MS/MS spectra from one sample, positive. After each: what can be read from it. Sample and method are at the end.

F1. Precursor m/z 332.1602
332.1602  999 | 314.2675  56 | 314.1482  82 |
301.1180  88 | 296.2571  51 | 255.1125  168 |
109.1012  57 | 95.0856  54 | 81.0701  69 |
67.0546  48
Ion formula probably C17H22N3O4+. Confidence 0.53. Retention 176 s.
Peak formulas, by exact mass: m/z 332.1602 precursor; m/z 314.1482 C17H20N3O3+; m/z 301.1180 C16H17N2O4+; m/z 255.1125 C15H15N2O2+; m/z 109.1012 C8H13+; m/z 95.0856 C7H11+; m/z 81.0701 C6H9+; m/z 67.0546 C5H7+

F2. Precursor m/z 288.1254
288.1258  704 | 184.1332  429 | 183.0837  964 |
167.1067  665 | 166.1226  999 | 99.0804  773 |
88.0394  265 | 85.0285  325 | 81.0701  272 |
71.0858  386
Ion formula C13H22NO4S+; adduct and structure open. Class: Carboxylic acids and derivatives. Confidence 0.95. Retention 179 s.
Peak formulas, by exact mass: m/z 288.1258 precursor; m/z 184.1332 C10H18NO2+; m/z 183.0837 C10H15OS+; m/z 167.1067 C10H15O2+; m/z 166.1226 C10H16NO+; m/z 99.0804 C6H11O+; m/z 88.0394 C3H6NO2+; m/z 85.0285 C4H5O2+; m/z 81.0701 C6H9+; m/z 71.0858 C5H11+

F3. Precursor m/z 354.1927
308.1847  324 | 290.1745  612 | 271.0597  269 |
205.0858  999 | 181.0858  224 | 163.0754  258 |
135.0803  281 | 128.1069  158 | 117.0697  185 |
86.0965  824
Likely formula C18H27NO6 ([M+H]+, ion C18H28NO6+). Class: Carboxylic acids and derivatives. Confidence 0.95. Retention 180 s.
Peak formulas, by exact mass: m/z 308.1847 C17H26NO4+; m/z 290.1745 C17H24NO3+; m/z 205.0858 C12H13O3+; m/z 181.0858 C10H13O3+; m/z 163.0754 C10H11O2+; m/z 135.0803 C9H11O+; m/z 128.1069 C7H14NO+; m/z 117.0697 C9H9+; m/z 86.0965 C5H12N+
Ranked candidates for C18H27NO6 [M+H]+: CCC(C)C(NC(=O)CC1CCC(=O)C1CC=CCC(=O)O)C(=O)O, p=0.48; other, p=0.52

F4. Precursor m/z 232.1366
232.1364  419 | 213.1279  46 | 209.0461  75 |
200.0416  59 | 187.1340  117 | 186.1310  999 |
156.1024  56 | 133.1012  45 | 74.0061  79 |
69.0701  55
Likely formula C11H21NO2S ([M+H]+, ion C11H22NO2S+). Class: Carboxylic acids and derivatives. Confidence 0.93. Retention 195 s.
Peak formulas, by exact mass: m/z 232.1364 precursor; m/z 186.1310 C10H20NS+; m/z 156.1024 C8H14NO2+; m/z 133.1012 C10H13+; m/z 74.0061 C2H4NS+; m/z 69.0701 C5H9+
Ranked candidates for C11H21NO2S [M+H]+: 2-heptyl-1,3-thiazolidine-4-carboxylic acid, CCCCCCCC1NC(C(=O)O)CS1, p=0.35; 2-hexyl-1,3-thiazinane-4-carboxylic acid, CCCCCCC1NC(C(=O)O)CCS1, p=0.03; other, p=0.62

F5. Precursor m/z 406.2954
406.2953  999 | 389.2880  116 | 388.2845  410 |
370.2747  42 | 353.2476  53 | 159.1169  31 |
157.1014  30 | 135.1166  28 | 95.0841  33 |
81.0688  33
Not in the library, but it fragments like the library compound (COC(=O)CCC(C)C1CCC2C3CC(=O)C4CC(O)CCC4(C)C3CCC12C) offset by +0.9952 = +N -CH. So [M+H]+ of C24H39NO4. The link is tentative. Retention 195 s.
Peak formulas, by exact mass: m/z 406.2953 precursor; m/z 388.2845 C24H38NO3+; m/z 370.2747 C24H36NO2+; m/z 159.1169 C12H15+; m/z 157.1014 C12H13+; m/z 135.1166 C10H15+

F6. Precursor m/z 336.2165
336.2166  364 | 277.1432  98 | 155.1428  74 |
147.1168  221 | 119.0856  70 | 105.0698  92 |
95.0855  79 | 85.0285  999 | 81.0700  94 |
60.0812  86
Ion formula C19H30NO4+; adduct and structure open. Confidence 1.00. Retention 203 s.
Peak formulas, by exact mass: m/z 336.2166 precursor; m/z 277.1432 C16H21O4+; m/z 155.1428 C10H19O+; m/z 147.1168 C11H15+; m/z 119.0856 C9H11+; m/z 105.0698 C8H9+; m/z 95.0855 C7H11+; m/z 85.0285 C4H5O2+; m/z 81.0700 C6H9+; m/z 60.0812 C3H10N+

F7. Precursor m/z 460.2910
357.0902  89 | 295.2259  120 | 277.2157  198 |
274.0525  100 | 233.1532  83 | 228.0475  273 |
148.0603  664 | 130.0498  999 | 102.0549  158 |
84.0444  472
Likely formula C23H41NO8 ([M+H]+, ion C23H42NO8+). Confidence 0.92. Retention 203 s.
Peak formulas, by exact mass: m/z 295.2259 C18H31O3+; m/z 277.2157 C18H29O2+; m/z 233.1532 C15H21O2+; m/z 148.0603 C5H10NO4+; m/z 130.0498 C5H8NO3+; m/z 102.0549 C4H8NO2+; m/z 84.0444 C4H6NO+

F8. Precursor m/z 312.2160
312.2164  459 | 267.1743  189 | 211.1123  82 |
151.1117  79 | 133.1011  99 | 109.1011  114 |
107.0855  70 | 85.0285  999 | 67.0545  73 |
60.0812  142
CAR 10:2, C17H29NO4, [M+H]+; acylcarnitine by its class-specific fragments. Retention 205 s.
Peak formulas, by exact mass: m/z 312.2164 precursor; m/z 151.1117 C10H15O+; m/z 133.1011 C10H13+; m/z 109.1011 C8H13+; m/z 107.0855 C8H11+; m/z 85.0285 C4H5O2+; m/z 67.0545 C5H7+; m/z 60.0812 C3H10N+

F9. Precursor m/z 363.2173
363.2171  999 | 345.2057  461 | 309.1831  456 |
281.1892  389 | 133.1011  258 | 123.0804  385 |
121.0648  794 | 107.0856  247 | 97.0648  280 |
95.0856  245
Likely formula C21H30O5 ([M+H]+, ion C21H31O5+). Confidence 0.96. Retention 209 s.
Peak formulas, by exact mass: m/z 363.2171 precursor; m/z 345.2057 C21H29O4+; m/z 309.1831 C21H25O2+; m/z 281.1892 C20H25O+; m/z 133.1011 C10H13+; m/z 123.0804 C8H11O+; m/z 121.0648 C8H9O+; m/z 107.0856 C8H11+; m/z 97.0648 C6H9O+; m/z 95.0856 C7H11+
Ranked candidates for C21H30O5 [M+H]+: Hydrocortisone, CC12CCC(=O)C=C1CCC1C2C(O)CC2(C)C1CCC2(O)C(=O)CO, p=0.13; 6-Hydroxycorticosterone, CC12CCC(=O)C=C1C(O)CC1C2C(O)CC2(C)C(C(=O)CO)CCC12, p=0.07; CC12CCC(=O)C=C1CCC1C2C(O)CC2(C=O)C(C(O)CO)CCC12, p=0.06; CC12CCC(=O)C=C1CCC1C2C(O)CC2(C)C(C(=O)C(O)O)CCC12, p=0.05; other, p=0.69

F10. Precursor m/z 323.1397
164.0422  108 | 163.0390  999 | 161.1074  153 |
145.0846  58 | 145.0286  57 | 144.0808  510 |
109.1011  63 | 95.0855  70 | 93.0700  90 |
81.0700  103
Likely formula C19H18N2O3 ([M+H]+, ion C19H19N2O3+). Class: Indoles and derivatives. Confidence 0.96. Retention 212 s.
Peak formulas, by exact mass: m/z 163.0390 C9H7O3+; m/z 161.1074 C10H13N2+; m/z 145.0286 C9H5O2+; m/z 144.0808 C10H10N+; m/z 109.1011 C8H13+; m/z 95.0855 C7H11+; m/z 93.0700 C7H9+; m/z 81.0700 C6H9+
Ranked candidates for C19H18N2O3 [M+H]+: O=C(C=Cc1ccc(O)c(O)c1)NCCc1c[nH]c2ccccc12, p=0.24; O=C(C=Cc1ccc(O)c(O)c1)NCCc1cc2ccccc2[nH]1, p=0.08; other, p=0.68

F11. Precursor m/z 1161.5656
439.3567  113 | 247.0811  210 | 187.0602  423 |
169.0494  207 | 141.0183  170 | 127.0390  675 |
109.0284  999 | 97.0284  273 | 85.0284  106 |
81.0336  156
Ion formula C56H89O25+; adduct and structure open. Confidence 0.98. Retention 213 s.
Peak formulas, by exact mass: m/z 439.3567 C30H47O2+; m/z 247.0811 C10H15O7+; m/z 187.0602 C8H11O5+; m/z 169.0494 C8H9O4+; m/z 141.0183 C6H5O4+; m/z 127.0390 C6H7O3+; m/z 109.0284 C6H5O2+; m/z 97.0284 C5H5O2+; m/z 85.0284 C4H5O2+; m/z 81.0336 C5H5O+

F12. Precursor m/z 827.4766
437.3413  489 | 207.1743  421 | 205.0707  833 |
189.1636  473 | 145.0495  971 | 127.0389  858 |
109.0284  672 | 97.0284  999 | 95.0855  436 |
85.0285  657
Likely formula C43H70O15 ([M+H]+, ion C43H71O15+). Class: Prenol lipids. Confidence 0.92. Retention 226 s.
Peak formulas, by exact mass: m/z 437.3413 C30H45O2+; m/z 207.1743 C14H23O+; m/z 205.0707 C8H13O6+; m/z 189.1636 C14H21+; m/z 145.0495 C6H9O4+; m/z 127.0389 C6H7O3+; m/z 109.0284 C6H5O2+; m/z 97.0284 C5H5O2+; m/z 95.0855 C7H11+; m/z 85.0285 C4H5O2+

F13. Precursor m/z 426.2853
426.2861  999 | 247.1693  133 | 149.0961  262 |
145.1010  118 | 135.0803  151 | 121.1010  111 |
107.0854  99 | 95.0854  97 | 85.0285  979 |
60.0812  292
acylcarnitine; CAR 16:3;O2; C23H39NO6; [M+H]+. The places of the oxygens and of any double bond are not determined. Retention 231 s.
Peak formulas, by exact mass: m/z 426.2861 precursor; m/z 247.1693 C16H23O2+; m/z 149.0961 C10H13O+; m/z 145.1010 C11H13+; m/z 135.0803 C9H11O+; m/z 121.1010 C9H13+; m/z 107.0854 C8H11+; m/z 95.0854 C7H11+; m/z 85.0285 C4H5O2+; m/z 60.0812 C3H10N+

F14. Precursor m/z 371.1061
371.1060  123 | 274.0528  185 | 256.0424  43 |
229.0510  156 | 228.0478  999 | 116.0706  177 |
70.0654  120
Ion formula C19H19N2O4S+; adduct and structure open. Class: Carboxylic acids and derivatives. Confidence 0.97. Retention 232 s.
Peak formulas, by exact mass: m/z 371.1060 precursor; m/z 274.0528 C14H12NO3S+; m/z 256.0424 C14H10NO2S+; m/z 228.0478 C13H10NOS+; m/z 116.0706 C5H10NO2+; m/z 70.0654 C4H8N+

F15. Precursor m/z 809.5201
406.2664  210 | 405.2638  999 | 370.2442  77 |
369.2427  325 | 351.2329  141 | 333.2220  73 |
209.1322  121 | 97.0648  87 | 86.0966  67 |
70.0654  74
Ion formula C48H73O10+; adduct and structure open. Class: Steroids and steroid derivatives. Confidence 0.94. Retention 232 s.
Peak formulas, by exact mass: m/z 405.2638 C24H37O5+; m/z 369.2427 C24H33O3+; m/z 351.2329 C24H31O2+; m/z 333.2220 C24H29O+; m/z 209.1322 C16H17+; m/z 97.0648 C6H9O+

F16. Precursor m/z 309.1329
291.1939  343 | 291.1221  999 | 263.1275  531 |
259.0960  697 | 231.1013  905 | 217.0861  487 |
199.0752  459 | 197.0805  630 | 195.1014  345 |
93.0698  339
Formula only (level 4): C16H20O6, [M+H]+. Retention 233 s.
Peak formulas, by exact mass: m/z 291.1221 C16H19O5+; m/z 263.1275 C15H19O4+; m/z 259.0960 C15H15O4+; m/z 231.1013 C14H15O3+; m/z 217.0861 C13H13O3+; m/z 199.0752 C13H11O2+; m/z 197.0805 C10H13O4+; m/z 195.1014 C11H15O3+; m/z 93.0698 C7H9+

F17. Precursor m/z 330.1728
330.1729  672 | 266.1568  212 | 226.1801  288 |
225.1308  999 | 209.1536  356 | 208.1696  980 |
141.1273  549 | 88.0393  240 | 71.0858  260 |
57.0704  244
Ion formula C16H28NO4S+; adduct and structure open. Class: Carboxylic acids and derivatives. Confidence 0.99. Retention 233 s.
Peak formulas, by exact mass: m/z 330.1729 precursor; m/z 266.1568 C15H24NOS+; m/z 226.1801 C13H24NO2+; m/z 225.1308 C13H21OS+; m/z 209.1536 C13H21O2+; m/z 208.1696 C13H22NO+; m/z 141.1273 C9H17O+; m/z 88.0393 C3H6NO2+; m/z 71.0858 C5H11+; m/z 57.0704 C4H9+

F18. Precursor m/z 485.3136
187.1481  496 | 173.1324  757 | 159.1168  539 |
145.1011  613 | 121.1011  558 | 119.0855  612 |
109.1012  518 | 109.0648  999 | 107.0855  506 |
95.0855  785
Ion C26H45O8+; neutral C26H44O8, RDBE 5; structure open. Retention 238 s.
Peak formulas, by exact mass: m/z 187.1481 C14H19+; m/z 173.1324 C13H17+; m/z 159.1168 C12H15+; m/z 145.1011 C11H13+; m/z 121.1011 C9H13+; m/z 119.0855 C9H11+; m/z 109.1012 C8H13+; m/z 109.0648 C7H9O+; m/z 107.0855 C8H11+; m/z 95.0855 C7H11+

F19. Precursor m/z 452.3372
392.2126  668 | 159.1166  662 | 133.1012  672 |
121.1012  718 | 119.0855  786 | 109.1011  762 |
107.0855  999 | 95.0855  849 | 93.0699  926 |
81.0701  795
[M+H]+ of CAR 19:3;O, C26H45NO5 (rule-based lipid annotation). Retention 241 s.
Peak formulas, by exact mass: m/z 159.1166 C12H15+; m/z 133.1012 C10H13+; m/z 121.1012 C9H13+; m/z 119.0855 C9H11+; m/z 109.1011 C8H13+; m/z 107.0855 C8H11+; m/z 95.0855 C7H11+; m/z 93.0699 C7H9+; m/z 81.0701 C6H9+

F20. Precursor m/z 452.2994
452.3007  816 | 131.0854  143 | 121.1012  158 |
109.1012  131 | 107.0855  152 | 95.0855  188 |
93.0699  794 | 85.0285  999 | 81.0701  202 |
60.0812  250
Fragments are those of a acylcarnitine. Mass fits CAR 18:4;O2, C25H41NO6, as [M+H]+. Retention 250 s.
Peak formulas, by exact mass: m/z 452.3007 precursor; m/z 131.0854 C10H11+; m/z 121.1012 C9H13+; m/z 109.1012 C8H13+; m/z 107.0855 C8H11+; m/z 95.0855 C7H11+; m/z 93.0699 C7H9+; m/z 85.0285 C4H5O2+; m/z 81.0701 C6H9+; m/z 60.0812 C3H10N+

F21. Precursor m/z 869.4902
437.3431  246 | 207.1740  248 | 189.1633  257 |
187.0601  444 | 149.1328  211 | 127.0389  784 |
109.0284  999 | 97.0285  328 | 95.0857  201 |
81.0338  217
Likely formula C45H72O16 ([M+H]+, ion C45H73O16+). Confidence 0.98. Retention 252 s.
Peak formulas, by exact mass: m/z 437.3431 C30H45O2+; m/z 207.1740 C14H23O+; m/z 189.1633 C14H21+; m/z 187.0601 C8H11O5+; m/z 149.1328 C11H17+; m/z 127.0389 C6H7O3+; m/z 109.0284 C6H5O2+; m/z 97.0285 C5H5O2+; m/z 95.0857 C7H11+; m/z 81.0338 C5H5O+

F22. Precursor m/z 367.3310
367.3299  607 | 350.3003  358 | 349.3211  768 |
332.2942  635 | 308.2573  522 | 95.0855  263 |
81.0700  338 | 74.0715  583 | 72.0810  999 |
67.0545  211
Ion formula C22H43N2O2+; adduct and structure open. Confidence 1.00. Retention 252 s.
Peak formulas, by exact mass: m/z 367.3299 precursor; m/z 349.3211 C22H41N2O+; m/z 332.2942 C22H38NO+; m/z 308.2573 C19H34NO2+; m/z 95.0855 C7H11+; m/z 81.0700 C6H9+; m/z 72.0810 C4H10N+; m/z 67.0545 C5H7+

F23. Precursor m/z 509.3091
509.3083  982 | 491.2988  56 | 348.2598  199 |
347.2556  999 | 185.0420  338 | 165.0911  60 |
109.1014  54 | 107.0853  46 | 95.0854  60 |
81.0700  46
Likely formula C26H46O8 ([M+Na]+, ion C26H46NaO8+). Confidence 0.95. Retention 253 s.
Peak formulas, by exact mass: m/z 509.3083 precursor; m/z 491.2988 C26H44NaO7+; m/z 347.2556 C20H36NaO3+; m/z 185.0420 C6H10NaO5+; m/z 165.0911 C10H13O2+; m/z 109.1014 C8H13+; m/z 107.0853 C8H11+; m/z 95.0854 C7H11+; m/z 81.0700 C6H9+

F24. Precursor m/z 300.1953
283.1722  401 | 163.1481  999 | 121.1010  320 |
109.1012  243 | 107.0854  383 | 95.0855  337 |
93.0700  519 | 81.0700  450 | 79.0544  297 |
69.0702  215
Formula only (level 4): ion C19H26NO2+; adduct uncertain. Retention 253 s.
Peak formulas, by exact mass: m/z 163.1481 C12H19+; m/z 121.1010 C9H13+; m/z 109.1012 C8H13+; m/z 107.0854 C8H11+; m/z 95.0855 C7H11+; m/z 93.0700 C7H9+; m/z 81.0700 C6H9+; m/z 79.0544 C6H7+; m/z 69.0702 C5H9+

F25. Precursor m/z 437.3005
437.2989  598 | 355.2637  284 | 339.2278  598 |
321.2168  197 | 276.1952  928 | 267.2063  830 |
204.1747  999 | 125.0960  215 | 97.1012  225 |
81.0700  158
Ion formula probably C24H41N2O5+. Confidence 0.64. Retention 257 s.
Peak formulas, by exact mass: m/z 437.2989 precursor; m/z 339.2278 C18H31N2O4+; m/z 321.2168 C18H29N2O3+; m/z 276.1952 C17H26NO2+; m/z 267.2063 C15H27N2O2+; m/z 204.1747 C14H22N+; m/z 125.0960 C8H13O+; m/z 97.1012 C7H13+; m/z 81.0700 C6H9+

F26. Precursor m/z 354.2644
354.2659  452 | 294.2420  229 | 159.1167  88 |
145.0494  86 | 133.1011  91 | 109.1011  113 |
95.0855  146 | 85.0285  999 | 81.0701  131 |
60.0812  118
[M+H]+ of CAR 13:2, C20H35NO4 (rule-based lipid annotation). Retention 262 s.
Peak formulas, by exact mass: m/z 354.2659 precursor; m/z 294.2420 C18H32NO2+; m/z 159.1167 C12H15+; m/z 145.0494 C6H9O4+; m/z 133.1011 C10H13+; m/z 109.1011 C8H13+; m/z 95.0855 C7H11+; m/z 85.0285 C4H5O2+; m/z 81.0701 C6H9+; m/z 60.0812 C3H10N+

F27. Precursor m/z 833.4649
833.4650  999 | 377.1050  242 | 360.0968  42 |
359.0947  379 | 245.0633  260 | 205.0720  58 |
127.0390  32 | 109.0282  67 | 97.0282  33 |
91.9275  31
Likely formula C43H70O14 ([M+Na]+, ion C43H70NaO14+). Class: Prenol lipids. Confidence 0.97. Retention 263 s.
Peak formulas, by exact mass: m/z 833.4650 precursor; m/z 377.1050 C13H22NaO11+; m/z 359.0947 C13H20NaO10+; m/z 245.0633 C8H14NaO7+; m/z 127.0390 C6H7O3+; m/z 109.0282 C6H5O2+; m/z 97.0282 C5H5O2+

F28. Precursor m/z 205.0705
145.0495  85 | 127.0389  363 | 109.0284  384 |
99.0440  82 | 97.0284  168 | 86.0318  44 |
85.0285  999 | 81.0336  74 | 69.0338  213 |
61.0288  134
Ion formula C8H13O6+; adduct and structure open. Confidence 1.00. Retention 264 s.
Peak formulas, by exact mass: m/z 145.0495 C6H9O4+; m/z 127.0389 C6H7O3+; m/z 109.0284 C6H5O2+; m/z 99.0440 C5H7O2+; m/z 97.0284 C5H5O2+; m/z 85.0285 C4H5O2+; m/z 81.0336 C5H5O+; m/z 69.0338 C4H5O+; m/z 61.0288 C2H5O2+

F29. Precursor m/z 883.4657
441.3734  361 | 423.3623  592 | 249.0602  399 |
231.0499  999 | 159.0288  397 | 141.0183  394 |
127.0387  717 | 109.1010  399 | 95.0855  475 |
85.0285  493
Ion formula C45H71O17+; adduct and structure open. Confidence 0.95. Retention 271 s.
Peak formulas, by exact mass: m/z 441.3734 C30H49O2+; m/z 423.3623 C30H47O+; m/z 249.0602 C9H13O8+; m/z 231.0499 C9H11O7+; m/z 159.0288 C6H7O5+; m/z 141.0183 C6H5O4+; m/z 127.0387 C6H7O3+; m/z 109.1010 C8H13+; m/z 95.0855 C7H11+; m/z 85.0285 C4H5O2+

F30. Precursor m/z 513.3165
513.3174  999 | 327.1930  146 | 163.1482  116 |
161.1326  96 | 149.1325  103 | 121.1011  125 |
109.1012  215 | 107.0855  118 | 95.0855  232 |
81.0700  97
Likely formula C29H46O6 ([M+Na]+, ion C29H46NaO6+). Confidence 0.92. Retention 275 s.
Peak formulas, by exact mass: m/z 513.3174 precursor; m/z 327.1930 C19H28NaO3+; m/z 163.1482 C12H19+; m/z 161.1326 C12H17+; m/z 149.1325 C11H17+; m/z 121.1011 C9H13+; m/z 109.1012 C8H13+; m/z 107.0855 C8H11+; m/z 95.0855 C7H11+; m/z 81.0700 C6H9+
Ranked candidates for C29H46O6 [M+Na]+: C=C(C)C(CC(O)C(C)(O)C1CCC2C3=CC(=O)C4CC(O)C(O)CC4(C)C3CCC21C)C(C)O, p=0.11; other, p=0.89

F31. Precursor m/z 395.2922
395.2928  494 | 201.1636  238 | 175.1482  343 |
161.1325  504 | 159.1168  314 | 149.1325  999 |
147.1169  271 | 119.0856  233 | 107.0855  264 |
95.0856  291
Ion formula C27H39O2+; adduct and structure open. Confidence 0.99. Retention 276 s.
Peak formulas, by exact mass: m/z 395.2928 precursor; m/z 201.1636 C15H21+; m/z 175.1482 C13H19+; m/z 161.1325 C12H17+; m/z 159.1168 C12H15+; m/z 149.1325 C11H17+; m/z 147.1169 C11H15+; m/z 119.0856 C9H11+; m/z 107.0855 C8H11+; m/z 95.0856 C7H11+

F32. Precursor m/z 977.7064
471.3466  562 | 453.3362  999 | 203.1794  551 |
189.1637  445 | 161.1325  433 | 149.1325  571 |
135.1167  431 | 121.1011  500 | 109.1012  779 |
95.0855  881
Ion formula C60H97O10+; adduct and structure open. Confidence 0.93. Retention 277 s.
Peak formulas, by exact mass: m/z 471.3466 C30H47O4+; m/z 453.3362 C30H45O3+; m/z 203.1794 C15H23+; m/z 189.1637 C14H21+; m/z 161.1325 C12H17+; m/z 149.1325 C11H17+; m/z 135.1167 C10H15+; m/z 121.1011 C9H13+; m/z 109.1012 C8H13+; m/z 95.0855 C7H11+

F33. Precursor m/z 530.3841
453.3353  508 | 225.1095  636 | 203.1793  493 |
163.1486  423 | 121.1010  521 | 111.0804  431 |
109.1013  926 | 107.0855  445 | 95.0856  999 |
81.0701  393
Ion formula C32H52NO5+; adduct and structure open. Another ion of the same compound would help confirm this. Confidence 0.98. Retention 278 s.
Peak formulas, by exact mass: m/z 453.3353 C30H45O3+; m/z 203.1793 C15H23+; m/z 163.1486 C12H19+; m/z 121.1010 C9H13+; m/z 111.0804 C7H11O+; m/z 109.1013 C8H13+; m/z 107.0855 C8H11+; m/z 95.0856 C7H11+; m/z 81.0701 C6H9+

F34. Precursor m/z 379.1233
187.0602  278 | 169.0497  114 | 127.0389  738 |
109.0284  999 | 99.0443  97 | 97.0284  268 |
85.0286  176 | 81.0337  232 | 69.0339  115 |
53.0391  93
Ion formula C15H23O11+; adduct and structure open. Confidence 1.00. Retention 287 s.
Peak formulas, by exact mass: m/z 187.0602 C8H11O5+; m/z 169.0497 C8H9O4+; m/z 127.0389 C6H7O3+; m/z 109.0284 C6H5O2+; m/z 99.0443 C5H7O2+; m/z 97.0284 C5H5O2+; m/z 85.0286 C4H5O2+; m/z 81.0337 C5H5O+; m/z 69.0339 C4H5O+; m/z 53.0391 C4H5+

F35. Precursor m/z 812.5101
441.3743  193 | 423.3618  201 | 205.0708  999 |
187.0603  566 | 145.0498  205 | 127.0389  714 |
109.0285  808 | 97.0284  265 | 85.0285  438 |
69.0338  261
Likely formula C43H70O13 ([M+NH4]+, ion C43H74NO13+). Confidence 0.99. Retention 289 s.
Peak formulas, by exact mass: m/z 441.3743 C30H49O2+; m/z 423.3618 C30H47O+; m/z 205.0708 C8H13O6+; m/z 187.0603 C8H11O5+; m/z 145.0498 C6H9O4+; m/z 127.0389 C6H7O3+; m/z 109.0285 C6H5O2+; m/z 97.0284 C5H5O2+; m/z 85.0285 C4H5O2+; m/z 69.0338 C4H5O+

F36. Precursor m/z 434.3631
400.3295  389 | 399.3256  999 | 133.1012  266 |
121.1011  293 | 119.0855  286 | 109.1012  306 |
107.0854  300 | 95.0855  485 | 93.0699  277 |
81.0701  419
Ion formula C27H48NO3+; adduct and structure open. Class: Steroids and steroid derivatives. Confidence 1.00. Retention 298 s.
Peak formulas, by exact mass: m/z 399.3256 C27H43O2+; m/z 133.1012 C10H13+; m/z 121.1011 C9H13+; m/z 119.0855 C9H11+; m/z 109.1012 C8H13+; m/z 107.0854 C8H11+; m/z 95.0855 C7H11+; m/z 93.0699 C7H9+; m/z 81.0701 C6H9+
Ranked candidates for C27H44O3 [M+NH4]+: 3-hydroxy-5-cholestenoic acid, CC(CCCC(C)C1CCC2C3CC=C4CC(O)CCC4(C)C3CCC12C)C(=O)O, p=0.30; other, p=0.70

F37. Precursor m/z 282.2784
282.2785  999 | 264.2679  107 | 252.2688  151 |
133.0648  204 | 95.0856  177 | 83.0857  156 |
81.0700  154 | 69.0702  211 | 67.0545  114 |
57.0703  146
Ion formula C18H36NO+; adduct and structure open. Confidence 1.00. Retention 300 s.
Peak formulas, by exact mass: m/z 282.2785 precursor; m/z 264.2679 C18H34N+; m/z 252.2688 C17H34N+; m/z 95.0856 C7H11+; m/z 83.0857 C6H11+; m/z 81.0700 C6H9+; m/z 69.0702 C5H9+; m/z 67.0545 C5H7+; m/z 57.0703 C4H9+

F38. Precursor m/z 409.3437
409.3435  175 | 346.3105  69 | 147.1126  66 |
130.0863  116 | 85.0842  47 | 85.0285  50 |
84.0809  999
Likely formula C24H44N2O3 ([M+H]+, ion C24H45N2O3+). Confidence 0.98. Retention 300 s.
Peak formulas, by exact mass: m/z 409.3435 precursor; m/z 346.3105 C23H40NO+; m/z 147.1126 C6H15N2O2+; m/z 130.0863 C6H12NO2+; m/z 85.0285 C4H5O2+; m/z 84.0809 C5H10N+

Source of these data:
Organism or sample type: Mus musculus
Instrument: Q Exactive
Study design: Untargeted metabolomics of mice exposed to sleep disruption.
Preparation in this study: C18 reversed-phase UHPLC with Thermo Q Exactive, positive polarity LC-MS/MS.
This injection: treatment: sleep disruption (group not specified); method: C18 reversed-phase UHPLC, positive mode, Q Exactive; strain: C57BL/6N
Dataset: ONR MouseStudy
Repository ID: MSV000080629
